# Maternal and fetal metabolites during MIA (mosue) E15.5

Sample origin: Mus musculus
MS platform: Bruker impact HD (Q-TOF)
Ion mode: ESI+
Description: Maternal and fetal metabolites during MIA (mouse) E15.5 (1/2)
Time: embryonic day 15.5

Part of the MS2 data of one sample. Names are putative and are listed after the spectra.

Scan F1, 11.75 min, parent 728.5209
146.9805; 21
184.0725; 100 [C5H15NO4P+]
264.2680; 8 [C18H34N+]
361.2730; 5 [C23H37O3+]
362.2766; 6
364.2602; 4
523.4724; 9
545.4546; 8 [C35H61O4+]
669.4490; 11 [C37H66O8P+ loss of C3H9N]
670.4504; 6
725.5308; 7
728.5211; 55 [precursor]
Scan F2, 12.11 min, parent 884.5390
87.0441; 8 [C4H7O2+]
124.9964; 9
145.0987; 11
169.1005; 9 [C13H13+]
171.0916; 8
184.0761; 21
217.1998; 9
269.2357; 11
297.2555; 8 [C22H33+]
305.9776; 52
398.2746; 21
509.1975; 10
556.2990; 9 [C28H47NO8P+]
625.5090; 13
625.5393; 24 [C38H73O6+]
627.5515; 10
670.3739; 8
695.4555; 14
695.4888; 8
697.5126; 10
699.5333; 100
700.5425; 55 [C43H75NO4P+]
701.5343; 24
728.5387; 10
754.5421; 29
755.5406; 9
793.4845; 23
794.4802; 12
796.0101; 8
860.9229; 8
880.4695; 9
880.5090; 12
880.5881; 10
881.4832; 26
882.5017; 11
884.5485; 75 [precursor]
Scan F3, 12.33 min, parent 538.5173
252.2688; 11
264.2679; 100 [C18H34N+]
265.2712; 25
282.2776; 19 [C18H36NO+]
502.4987; 10
520.5074; 65 [C34H66NO2+ loss of H2O]
521.5149; 19
Scan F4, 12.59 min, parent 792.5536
86.0956; 4 [C5H12N+]
119.0859; 4 [C9H11+]
120.9858; 4
125.0003; 12
133.0985; 5
164.0053; 8
184.0296; 6
184.0727; 100 [C5H15NO4P+]
185.0762; 11
185.1346; 5
186.0764; 7
307.1251; 4
385.2848; 5 [C22H42O3P+]
604.5432; 7
605.5543; 5
606.5443; 5 [C38H72NO4+]
623.5390; 4 [C42H71O3+]
649.5131; 5
649.8310; 5
650.5445; 6
651.4564; 8
651.5308; 64 [C43H71O4+]
652.5360; 42
653.5451; 23 [C43H73O4+]
654.5829; 7
788.6036; 13
789.3641; 6
789.6310; 24
790.5278; 21
790.5961; 6
792.5525; 59 [precursor]
Scan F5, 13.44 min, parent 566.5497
252.2687; 14 [C17H34N+]
264.2662; 100 [C18H34N+]
265.2724; 19
282.2809; 12
530.5300; 7
531.5262; 4
548.5393; 77 [C36H70NO2+ loss of H2O]
549.5503; 17

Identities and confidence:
F1 (728.5209): Ion formula C40H75NO8P+; adduct and structure open. Likely class: Glycerophospholipids.
F2 (884.5390): Lipid: PS 44:10 (C50H78NO10P, [M+H]+).
F3 (538.5173): Cer 18:1;O2/16:0, C34H67NO3, [M+H]+; ceramide by its class-specific fragments.
F4 (792.5536): Ion formula C45H79NO8P+; adduct and structure open. Likely class: Glycerophospholipids. Confidence 0.97.
F5 (566.5497): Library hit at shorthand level: Cer 18:1;O2/18:0 | C36H71NO3 | [M+H]+. Class: ceramide.
